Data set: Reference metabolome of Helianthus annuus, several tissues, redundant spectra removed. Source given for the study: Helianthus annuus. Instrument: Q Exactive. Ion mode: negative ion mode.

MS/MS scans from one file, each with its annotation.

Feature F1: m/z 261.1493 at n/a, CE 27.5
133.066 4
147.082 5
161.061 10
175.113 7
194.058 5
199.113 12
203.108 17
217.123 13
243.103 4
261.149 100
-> Likely formula C16H22O3 ([M-H]-, ion C16H21O3-). Estimated probability 0.97.
Assigned peaks: 261.149 C16H21O3- precursor; 217.123 C14H17O2-; 203.108 C13H15O2-; 199.113 C14H15O-; 175.113 C12H15O-; 161.061 C10H9O2-; 147.082 C10H11O-; 133.066 C9H9O-

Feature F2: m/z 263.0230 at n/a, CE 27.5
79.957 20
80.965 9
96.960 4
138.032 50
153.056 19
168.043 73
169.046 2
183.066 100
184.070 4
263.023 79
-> Likely formula C9H12O7S ([M-H]-, ion C9H11O7S-). Likely class: Organic sulfuric acids and derivatives. Estimated probability 0.94.
Structure candidates for C9H12O7S [M-H]-, most likely first: COc1cc(C(O)CO)ccc1OS(=O)(=O)O (0.28); COc1cc(CCO)cc(OS(=O)(=O)O)c1O (in silico) (0.03); not listed (0.69)
Assigned peaks: 263.023 C9H11O7S- precursor; 183.066 C9H11O4-; 168.043 C8H8O4-•; 153.056 C8H9O3-; 138.032 C7H6O3-•; 80.965 HO3S-

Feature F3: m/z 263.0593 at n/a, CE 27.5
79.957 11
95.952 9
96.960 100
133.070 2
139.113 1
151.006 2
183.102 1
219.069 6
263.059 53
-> Likely formula C10H16O6S ([M-H]-, ion C10H15O6S-). Estimated probability 0.96.
Structure candidates for C10H16O6S [M-H]-, most likely first: CC(=CC(=O)O)CCC=C(C)COS(=O)(=O)O (in silico) (0.11); not listed (0.89)
Assigned peaks: 263.059 C10H15O6S- precursor; 96.960 HO4S-

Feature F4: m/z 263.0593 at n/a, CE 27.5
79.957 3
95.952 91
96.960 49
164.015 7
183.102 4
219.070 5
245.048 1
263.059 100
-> Likely formula C10H16O6S ([M-H]-, ion C10H15O6S-). Estimated probability 0.99.
Structure candidates for C10H16O6S [M-H]-, most likely first: CC(=CC(=O)O)CCC=C(C)COS(=O)(=O)O (in silico) (0.11); not listed (0.89)
Assigned peaks: 263.059 C10H15O6S- precursor; 219.070 C9H15O4S-; 183.102 C10H15O3-; 96.960 HO4S-

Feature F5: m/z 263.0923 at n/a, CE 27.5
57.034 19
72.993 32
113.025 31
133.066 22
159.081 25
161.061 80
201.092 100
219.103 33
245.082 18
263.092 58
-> Likely formula C14H16O5 ([M-H]-, ion C14H15O5-). Estimated probability 0.96.
Structure candidates for C14H16O5 [M-H]-, most likely first: CC(=O)C=CC1=CC2=CC(=O)C(C)(O)C(O)C2CO1 (0.07); Dechloromikrolin, CC=CC1=CC(=O)C23CC2C2(C)COC1(O)C3(O)O2 (0.03); not listed (0.90)
Assigned peaks: 263.092 C14H15O5- precursor; 245.082 C14H13O4-; 219.103 C13H15O3-; 201.092 C13H13O2-; 161.061 C10H9O2-; 159.081 C11H11O-; 133.066 C9H9O-; 113.025 C5H5O3-; 72.993 C2HO3-; 57.034 C3H5O-

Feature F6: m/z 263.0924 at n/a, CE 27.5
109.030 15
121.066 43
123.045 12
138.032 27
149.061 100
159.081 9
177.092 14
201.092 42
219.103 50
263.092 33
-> Likely formula C14H16O5 ([M-H]-, ion C14H15O5-). Estimated probability 0.99.
Structure candidates for C14H16O5 [M-H]-, most likely first: C=C1C(=O)OC2C1CC(=O)C(O)=CCCC1(C)OC21 (0.07); CC1=C(O)C(C(=O)C=CC=CCO)=CC(C)(O)C1=O (0.06); CC(=O)C=CC1C(O)C2OC3=CC(=O)OC31CC2C (0.06); Dechloromikrolin, CC=CC1=CC(=O)C23CC2C2(C)COC1(O)C3(O)O2 (0.04); not listed (0.77)
Assigned peaks: 263.092 C14H15O5- precursor; 219.103 C13H15O3-; 201.092 C13H13O2-; 177.092 C11H13O2-; 159.081 C11H11O-; 149.061 C9H9O2-; 138.032 C7H6O3-•; 123.045 C7H7O2-; 121.066 C8H9O-; 109.030 C6H5O2-

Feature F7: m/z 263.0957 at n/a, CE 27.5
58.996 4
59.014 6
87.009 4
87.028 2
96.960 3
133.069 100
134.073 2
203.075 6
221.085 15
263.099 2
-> Likely formula C11H20O5S ([M-H]-, ion C11H19O5S-). Likely class: Carboxylic acids and derivatives. Estimated probability 0.91.
Assigned peaks: 263.099 C11H19O5S- precursor; 221.085 C9H17O4S-; 203.075 C9H15O3S-; 133.069 C6H13OS-; 87.009 C3H3O3-; 59.014 C2H3O2-; 58.996 C2H3S-

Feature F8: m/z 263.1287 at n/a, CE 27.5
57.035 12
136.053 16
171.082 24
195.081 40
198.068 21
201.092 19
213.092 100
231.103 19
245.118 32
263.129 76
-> Composition C15H19O4-; not identified further. Estimated probability 1.00.
Assigned peaks: 263.129 C15H19O4- precursor; 231.103 C14H15O3-; 213.092 C14H13O2-; 201.092 C13H13O2-; 198.068 C13H10O2-•; 195.081 C14H11O-; 171.082 C12H11O-; 136.053 C8H8O2-•; 57.035 C3H5O-

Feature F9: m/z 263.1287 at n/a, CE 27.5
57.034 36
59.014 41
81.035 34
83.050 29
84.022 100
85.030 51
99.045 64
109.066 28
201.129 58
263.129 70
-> [M-H]- of C15H20O4. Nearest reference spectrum 4-hydroxy-6-(hydroxymethyl)-10-methyl-3-methylidene-3a,4,5,8,9,11a-hexahydrocyclodeca[b]furan-2-one, C1(=C)C(=O)OC2C=C(C)CCC=C(CO)CC(O)C12; the fit is partial, so an isomer is as likely.
Assigned peaks: 263.129 C15H19O4- precursor; 201.129 C14H17O-; 99.045 C5H7O2-; 85.030 C4H5O2-; 83.050 C5H7O-; 81.035 C5H5O-; 57.034 C3H5O-

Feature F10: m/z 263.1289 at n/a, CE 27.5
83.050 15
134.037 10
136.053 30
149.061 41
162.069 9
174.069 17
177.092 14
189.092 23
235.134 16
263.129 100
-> Composition C15H19O4-; not identified further. Estimated probability 1.00.
Assigned peaks: 263.129 C15H19O4- precursor; 235.134 C14H19O3-; 189.092 C12H13O2-; 177.092 C11H13O2-; 174.069 C11H10O2-•; 162.069 C10H10O2-•; 149.061 C9H9O2-; 136.053 C8H8O2-•; 134.037 C8H6O2-•; 83.050 C5H7O-

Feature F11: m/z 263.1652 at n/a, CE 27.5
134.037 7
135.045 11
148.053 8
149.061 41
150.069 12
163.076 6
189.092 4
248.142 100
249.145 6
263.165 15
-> Likely formula C16H24O3 ([M-H]-, ion C16H23O3-). Estimated probability 0.98.
Assigned peaks: 263.165 C16H23O3- precursor; 248.142 C15H20O3-•; 189.092 C12H13O2-; 163.076 C10H11O2-; 150.069 C9H10O2-•; 149.061 C9H9O2-; 135.045 C8H7O2-

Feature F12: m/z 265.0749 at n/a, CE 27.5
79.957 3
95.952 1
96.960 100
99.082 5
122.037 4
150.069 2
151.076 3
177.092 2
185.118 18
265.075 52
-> Likely formula C10H18O6S ([M-H]-, ion C10H17O6S-). Estimated probability 0.98.
Assigned peaks: 265.075 C10H17O6S- precursor; 185.118 C10H17O3-; 99.082 C6H11O-; 96.960 HO4S-

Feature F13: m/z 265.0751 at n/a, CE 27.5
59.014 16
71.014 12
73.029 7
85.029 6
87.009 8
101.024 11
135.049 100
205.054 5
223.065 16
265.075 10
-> Likely formula C10H18O6S ([M-H]-, ion C10H17O6S-). Estimated probability 0.93.
Assigned peaks: 265.075 C10H17O6S- precursor; 223.065 C8H15O5S-; 135.049 C5H11O2S-; 101.024 C4H5O3-; 87.009 C3H3O3-; 85.029 C4H5O2-; 73.029 C3H5O2-; 71.014 C3H3O2-; 59.014 C2H3O2-

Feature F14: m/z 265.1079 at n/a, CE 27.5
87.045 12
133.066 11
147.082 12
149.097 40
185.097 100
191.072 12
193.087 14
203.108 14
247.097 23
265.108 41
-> Composition C14H17O5-; not identified further. Estimated probability 0.99.
Assigned peaks: 265.108 C14H17O5- precursor; 247.097 C14H15O4-; 203.108 C13H15O2-; 193.087 C11H13O3-; 191.072 C11H11O3-; 185.097 C13H13O-; 149.097 C10H13O-; 147.082 C10H11O-; 133.066 C9H9O-; 87.045 C4H7O2-

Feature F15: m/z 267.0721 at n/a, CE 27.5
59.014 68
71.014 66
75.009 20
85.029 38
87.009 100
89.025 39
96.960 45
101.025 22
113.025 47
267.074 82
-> Likely formula C9H16O9 ([M-H]-, ion C9H15O9-). Estimated probability 0.95.
Assigned peaks: 267.074 C9H15O9- precursor; 113.025 C5H5O3-; 101.025 C4H5O3-; 89.025 C3H5O3-; 87.009 C3H3O3-; 85.029 C4H5O2-; 75.009 C2H3O3-; 71.014 C3H3O2-; 59.014 C2H3O2-

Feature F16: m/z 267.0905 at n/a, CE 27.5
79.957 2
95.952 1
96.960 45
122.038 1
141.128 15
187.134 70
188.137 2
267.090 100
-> Likely formula C10H20O6S ([M-H]-, ion C10H19O6S-). Estimated probability 0.98.
Assigned peaks: 267.090 C10H19O6S- precursor; 187.134 C10H19O3-; 141.128 C9H17O-; 96.960 HO4S-

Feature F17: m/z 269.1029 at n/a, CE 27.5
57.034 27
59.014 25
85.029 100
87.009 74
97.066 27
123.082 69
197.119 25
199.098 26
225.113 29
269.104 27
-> Composition C13H17O6-; not identified further. Estimated probability 0.96.
Assigned peaks: 269.104 C13H17O6- precursor; 225.113 C12H17O4-; 199.098 C10H15O4-; 197.119 C11H17O3-; 123.082 C8H11O-; 97.066 C6H9O-; 87.009 C3H3O3-; 85.029 C4H5O2-; 59.014 C2H3O2-; 57.034 C3H5O-

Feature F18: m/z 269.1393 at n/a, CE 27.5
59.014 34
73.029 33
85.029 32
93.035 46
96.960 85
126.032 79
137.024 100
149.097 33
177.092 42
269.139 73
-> Composition C14H21O5-; not identified further. Estimated probability 0.96.
Assigned peaks: 269.139 C14H21O5- precursor; 177.092 C11H13O2-; 149.097 C10H13O-; 137.024 C7H5O3-; 126.032 C6H6O3-•; 93.035 C6H5O-; 85.029 C4H5O2-; 73.029 C3H5O2-; 59.014 C2H3O2-

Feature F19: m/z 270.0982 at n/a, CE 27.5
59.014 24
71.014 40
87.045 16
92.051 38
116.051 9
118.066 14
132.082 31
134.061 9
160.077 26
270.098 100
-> Likely formula C12H17NO6 ([M-H]-, ion C12H16NO6-). Estimated probability 0.98.
Structure candidates for C12H17NO6 [M-H]-, most likely first: O=C(O)c1ccccc1NCC(O)C(O)C(O)CO (0.15); O=C(O)c1ccc(NCC(O)C(O)C(O)CO)cc1 (in silico) (0.03); not listed (0.82)
Assigned peaks: 270.098 C12H16NO6- precursor; 160.077 C10H10NO-; 134.061 C8H8NO-; 132.082 C9H10N-; 118.066 C8H8N-; 116.051 C8H6N-; 92.051 C6H6N-; 87.045 C4H7O2-; 71.014 C3H3O2-; 59.014 C2H3O2-

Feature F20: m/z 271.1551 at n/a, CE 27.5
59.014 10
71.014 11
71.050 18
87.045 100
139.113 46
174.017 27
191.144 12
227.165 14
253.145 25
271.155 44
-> Likely formula C14H24O5 ([M-H]-, ion C14H23O5-). Estimated probability 0.98.
Assigned peaks: 271.155 C14H23O5- precursor; 253.145 C14H21O4-; 227.165 C13H23O3-; 191.144 C13H19O-; 139.113 C9H15O-; 87.045 C4H7O2-; 71.050 C4H7O-; 71.014 C3H3O2-; 59.014 C2H3O2-
